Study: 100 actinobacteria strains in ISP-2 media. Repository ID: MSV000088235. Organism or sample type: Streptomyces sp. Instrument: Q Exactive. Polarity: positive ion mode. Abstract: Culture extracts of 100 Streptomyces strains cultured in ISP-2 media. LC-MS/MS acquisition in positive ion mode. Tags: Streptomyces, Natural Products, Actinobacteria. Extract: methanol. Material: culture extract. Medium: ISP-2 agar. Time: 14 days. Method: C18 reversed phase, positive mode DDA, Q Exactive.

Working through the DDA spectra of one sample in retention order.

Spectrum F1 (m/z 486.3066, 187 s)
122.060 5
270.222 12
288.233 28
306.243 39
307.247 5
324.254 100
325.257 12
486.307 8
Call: Ion C25H44NO8+, likely [M+H]+ of C25H43NO8; structure open.
Annotated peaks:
  122.060: C7H8NO+
  288.233: C19H30NO+ (loss of C6H14O7)
  306.243: C19H32NO2+ (loss of C6H12O6)
  324.254: C19H34NO3+ (loss of C6H10O5)
  486.307: C25H44NO8+ precursor

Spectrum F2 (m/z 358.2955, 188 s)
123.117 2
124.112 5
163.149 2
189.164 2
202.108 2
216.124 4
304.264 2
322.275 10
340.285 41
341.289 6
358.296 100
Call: Composition C20H40NO4+; not identified further.
Annotated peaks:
  123.117: C9H15+
  124.112: C8H14N+
  163.149: C12H19+ (loss of C8H21NO4)
  189.164: C14H21+ (loss of C6H19NO4)
  202.108: C9H16NO4+ (loss of C11H24)
  216.124: C10H18NO4+ (loss of C10H22)
  304.264: C20H34NO+ (loss of 3 H2O)
  322.275: C20H36NO2+ (loss of 2 H2O)
  340.285: C20H38NO3+ (loss of H2O)
  358.296: C20H40NO4+ precursor

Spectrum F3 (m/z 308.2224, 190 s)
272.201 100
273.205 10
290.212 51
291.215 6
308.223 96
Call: Ion C18H30NO3+, likely [M+H]+ of C18H29NO3; structure open.
Annotated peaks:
  272.201: C18H26NO+ (loss of 2 H2O)
  290.212: C18H28NO2+ (loss of H2O)
  308.223: C18H30NO3+ precursor

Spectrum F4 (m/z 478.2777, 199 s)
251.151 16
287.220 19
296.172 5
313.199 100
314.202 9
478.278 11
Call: No annotation.

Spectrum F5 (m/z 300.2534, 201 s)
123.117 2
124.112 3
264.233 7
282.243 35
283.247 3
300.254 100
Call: Ion C17H34NO3+, likely [M+H]+ of C17H33NO3; structure open.
Annotated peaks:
  123.117: C9H15+ (loss of C8H19NO3)
  124.112: C8H14N+ (loss of C9H20O3)
  264.233: C17H30NO+ (loss of 2 H2O)
  282.243: C17H32NO2+ (loss of H2O)
  300.254: C17H34NO3+ precursor

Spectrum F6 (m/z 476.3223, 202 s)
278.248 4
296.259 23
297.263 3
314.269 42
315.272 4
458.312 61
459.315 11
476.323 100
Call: Ion C24H46NO8+, likely [M+H]+ of C24H45NO8; structure open.
Annotated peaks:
  278.248: C18H32NO+ (loss of C6H14O7)
  296.259: C18H34NO2+ (loss of C6H12O6)
  314.269: C18H36NO3+ (loss of C6H10O5)
  458.312: C24H44NO7+ (loss of H2O)
  476.323: C24H46NO8+ precursor

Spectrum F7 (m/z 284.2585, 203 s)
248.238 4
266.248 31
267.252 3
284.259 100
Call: Ion C17H34NO2+, likely [M+H]+ of C17H33NO2; structure open.
Annotated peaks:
  248.238: C17H30N+ (loss of 2 H2O)
  266.248: C17H32NO+ (loss of H2O)
  284.259: C17H34NO2+ precursor

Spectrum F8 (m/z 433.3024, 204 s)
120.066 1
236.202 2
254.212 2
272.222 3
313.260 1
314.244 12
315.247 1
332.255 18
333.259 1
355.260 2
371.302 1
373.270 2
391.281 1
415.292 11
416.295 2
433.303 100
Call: Ion C20H41N4O6+, likely [M+H]+ of C20H40N4O6; structure open.
Annotated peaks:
  120.066: C4H10NO3+
  236.202: C15H26NO+ (loss of C5H15N3O5)
  254.212: C15H28NO2+ (loss of C5H13N3O4)
  272.222: C15H30NO3+ (loss of C5H11N3O3)
  313.260: C16H33N4O2+ (loss of C4H8O4)
  314.244: C16H32N3O3+ (loss of C4H9NO3)
  332.255: C16H34N3O4+ (loss of C4H7NO2)
  355.260: C19H35N2O4+ (loss of CH6N2O2)
  371.302: C19H39N4O3+ (loss of CH2O3)
  373.270: C19H37N2O5+ (loss of CH4N2O)
  391.281: C19H39N2O6+ (loss of CH2N2)
  415.292: C20H39N4O5+ (loss of H2O)
  433.303: C20H41N4O6+ precursor

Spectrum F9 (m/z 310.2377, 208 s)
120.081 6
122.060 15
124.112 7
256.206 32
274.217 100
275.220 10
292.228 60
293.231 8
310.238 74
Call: Ion C18H32NO3+, likely [M+H]+ of C18H31NO3; structure open.
Annotated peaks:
  120.081: C8H10N+ (loss of C10H22O3)
  122.060: C7H8NO+ (loss of C11H24O2)
  124.112: C8H14N+ (loss of C10H18O3)
  256.206: C18H26N+ (loss of 3 H2O)
  274.217: C18H28NO+ (loss of 2 H2O)
  292.228: C18H30NO2+ (loss of H2O)
  310.238: C18H32NO3+ precursor

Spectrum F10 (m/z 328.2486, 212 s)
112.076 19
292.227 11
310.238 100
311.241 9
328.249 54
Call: Ion C18H34NO4+, likely [M+H]+ of C18H33NO4; structure open.
Annotated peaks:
  112.076: C6H10NO+
  292.227: C18H30NO2+ (loss of 2 H2O)
  310.238: C18H32NO3+ (loss of H2O)
  328.249: C18H34NO4+ precursor

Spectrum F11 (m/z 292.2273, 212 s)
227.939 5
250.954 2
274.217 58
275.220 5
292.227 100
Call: Composition C18H30NO2+; not identified further. This ion alone may not settle the call.
Annotated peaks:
  274.217: C18H28NO+ (loss of H2O)
  292.227: C18H30NO2+ precursor

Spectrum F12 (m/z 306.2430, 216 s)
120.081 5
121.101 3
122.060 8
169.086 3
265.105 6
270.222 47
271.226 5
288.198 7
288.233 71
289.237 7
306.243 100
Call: Composition C19H32NO2+; not identified further.
Annotated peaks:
  120.081: C8H10N+ (loss of C11H22O2)
  121.101: C9H13+ (loss of C10H19NO2)
  122.060: C7H8NO+ (loss of C12H24O)
  270.222: C19H28N+ (loss of 2 H2O)
  288.233: C19H30NO+ (loss of H2O)
  306.243: C19H32NO2+ precursor

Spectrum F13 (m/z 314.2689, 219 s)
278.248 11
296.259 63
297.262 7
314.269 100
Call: Ion C18H36NO3+, likely [M+H]+ of C18H35NO3; structure open.
Annotated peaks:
  278.248: C18H32NO+ (loss of 2 H2O)
  296.259: C18H34NO2+ (loss of H2O)
  314.269: C18H36NO3+ precursor

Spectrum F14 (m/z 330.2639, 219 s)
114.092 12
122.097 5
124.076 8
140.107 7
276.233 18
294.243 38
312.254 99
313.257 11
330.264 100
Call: Ion C18H36NO4+, likely [M+H]+ of C18H35NO4; structure open.
Annotated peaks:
  114.092: C6H12NO+
  122.097: C8H12N+
  124.076: C7H10NO+
  140.107: C8H14NO+ (loss of C10H22O3)
  276.233: C18H30NO+ (loss of 3 H2O)
  294.243: C18H32NO2+ (loss of 2 H2O)
  312.254: C18H34NO3+ (loss of H2O)
  330.264: C18H36NO4+ precursor

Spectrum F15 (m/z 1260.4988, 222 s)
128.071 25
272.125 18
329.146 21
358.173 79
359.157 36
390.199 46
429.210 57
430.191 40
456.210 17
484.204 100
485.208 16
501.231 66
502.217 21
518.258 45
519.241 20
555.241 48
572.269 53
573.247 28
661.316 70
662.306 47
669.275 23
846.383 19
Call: No confident match or formula.

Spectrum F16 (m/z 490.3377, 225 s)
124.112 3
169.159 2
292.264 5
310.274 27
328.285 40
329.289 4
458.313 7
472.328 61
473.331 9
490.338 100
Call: Ion C25H48NO8+, likely [M+H]+ of C25H47NO8; structure open.
Annotated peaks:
  124.112: C8H14N+
  169.159: C11H21O+
  292.264: C19H34NO+ (loss of C6H14O7)
  310.274: C19H36NO2+ (loss of C6H12O6)
  328.285: C19H38NO3+ (loss of C6H10O5)
  458.313: C24H44NO7+ (loss of CH4O)
  472.328: C25H46NO7+ (loss of H2O)
  490.338: C25H48NO8+ precursor

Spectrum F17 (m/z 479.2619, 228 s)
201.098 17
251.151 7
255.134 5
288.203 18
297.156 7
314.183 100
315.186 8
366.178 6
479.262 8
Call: Ion C22H35N6O6+, likely [M+H]+ of C22H34N6O6; structure open.
Annotated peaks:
  201.098: C7H13N4O3+
  251.151: C12H19N4O2+
  288.203: C12H26N5O3+ (loss of C10H9NO3)
  297.156: C13H21N4O4+ (loss of C9H14N2O2)
  314.183: C13H24N5O4+ (loss of C9H11NO2)
  366.178: C16H24N5O5+ (loss of C6H11NO)
  479.262: C22H35N6O6+ precursor

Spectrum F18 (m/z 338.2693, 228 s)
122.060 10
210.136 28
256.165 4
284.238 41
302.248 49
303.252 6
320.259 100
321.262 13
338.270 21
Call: Ion C20H36NO3+, likely [M+H]+ of C20H35NO3; structure open.
Annotated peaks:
  122.060: C7H8NO+
  284.238: C20H30N+ (loss of 3 H2O)
  302.248: C20H32NO+ (loss of 2 H2O)
  320.259: C20H34NO2+ (loss of H2O)
  338.270: C20H36NO3+ precursor

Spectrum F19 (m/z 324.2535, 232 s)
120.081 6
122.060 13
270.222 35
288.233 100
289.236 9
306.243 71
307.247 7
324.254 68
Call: Composition C19H34NO3+; not identified further.
Annotated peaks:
  120.081: C8H10N+
  122.060: C7H8NO+
  270.222: C19H28N+ (loss of 3 H2O)
  288.233: C19H30NO+ (loss of 2 H2O)
  306.243: C19H32NO2+ (loss of H2O)
  324.254: C19H34NO3+ precursor

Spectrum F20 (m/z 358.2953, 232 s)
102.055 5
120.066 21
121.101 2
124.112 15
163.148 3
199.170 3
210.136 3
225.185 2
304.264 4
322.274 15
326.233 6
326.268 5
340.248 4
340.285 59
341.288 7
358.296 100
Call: Composition C20H40NO4+; not identified further.
Annotated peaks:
  102.055: C4H8NO2+
  120.066: C4H10NO3+
  121.101: C9H13+
  124.112: C8H14N+
  163.148: C12H19+ (loss of C8H21NO4)
  199.170: C12H23O2+ (loss of C8H17NO2)
  225.185: C14H25O2+ (loss of C6H15NO2)
  304.264: C20H34NO+ (loss of 3 H2O)
  322.274: C20H36NO2+ (loss of 2 H2O)
  326.268: C19H36NO3+ (loss of CH4O)
  340.285: C20H38NO3+ (loss of H2O)
  358.296: C20H40NO4+ precursor

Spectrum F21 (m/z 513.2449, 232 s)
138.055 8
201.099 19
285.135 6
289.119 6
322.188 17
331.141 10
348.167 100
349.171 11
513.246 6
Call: Ion C25H33N6O6+, likely [M+H]+ of C25H32N6O6; structure open. Class: Carboxylic acids and derivatives.
Ranked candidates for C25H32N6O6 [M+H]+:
  17% NC(N)=NCCCC(NC(=O)NC(Cc1ccccc1)C(=O)O)C(=O)NC(Cc1ccccc1)C(=O)O (in silico)
  83% something else
Annotated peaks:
  138.055: C7H8NO2+
  201.099: C7H13N4O3+
  285.135: C15H17N4O2+
  322.188: C15H24N5O3+ (loss of C10H9NO3)
  331.141: C16H19N4O4+ (loss of C9H14N2O2)
  348.167: C16H22N5O4+ (loss of C9H11NO2)
  513.246: C25H33N6O6+ precursor

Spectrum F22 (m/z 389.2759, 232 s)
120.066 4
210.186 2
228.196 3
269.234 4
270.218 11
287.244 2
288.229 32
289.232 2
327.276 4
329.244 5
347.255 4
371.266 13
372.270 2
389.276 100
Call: Ion C18H37N4O5+, likely [M+H]+ of C18H36N4O5; structure open. Class: Carboxylic acids and derivatives.
Annotated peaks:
  120.066: C4H10NO3+
  210.186: C13H24NO+ (loss of C5H13N3O4)
  228.196: C13H26NO2+ (loss of C5H11N3O3)
  269.234: C14H29N4O+ (loss of C4H8O4)
  270.218: C14H28N3O2+ (loss of C4H9NO3)
  287.244: C14H31N4O2+ (loss of C4H6O3)
  288.229: C14H30N3O3+ (loss of C4H7NO2)
  327.276: C17H35N4O2+ (loss of CH2O3)
  329.244: C17H33N2O4+ (loss of CH4N2O)
  347.255: C17H35N2O5+ (loss of CH2N2)
  371.266: C18H35N4O4+ (loss of H2O)
  389.276: C18H37N4O5+ precursor

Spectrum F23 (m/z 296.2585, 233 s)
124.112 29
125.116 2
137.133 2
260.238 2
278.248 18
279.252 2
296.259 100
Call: Composition C18H34NO2+; not identified further.
Annotated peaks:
  124.112: C8H14N+ (loss of C10H20O2)
  137.133: C10H17+ (loss of C8H17NO2)
  260.238: C18H30N+ (loss of 2 H2O)
  278.248: C18H32NO+ (loss of H2O)
  296.259: C18H34NO2+ precursor

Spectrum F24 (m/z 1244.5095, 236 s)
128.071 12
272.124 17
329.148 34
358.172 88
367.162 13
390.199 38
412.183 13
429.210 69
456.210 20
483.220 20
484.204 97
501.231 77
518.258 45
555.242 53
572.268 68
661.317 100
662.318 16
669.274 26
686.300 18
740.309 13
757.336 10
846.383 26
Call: Not annotated.

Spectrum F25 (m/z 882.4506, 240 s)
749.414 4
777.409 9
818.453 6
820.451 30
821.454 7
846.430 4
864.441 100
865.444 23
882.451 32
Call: Unknown.
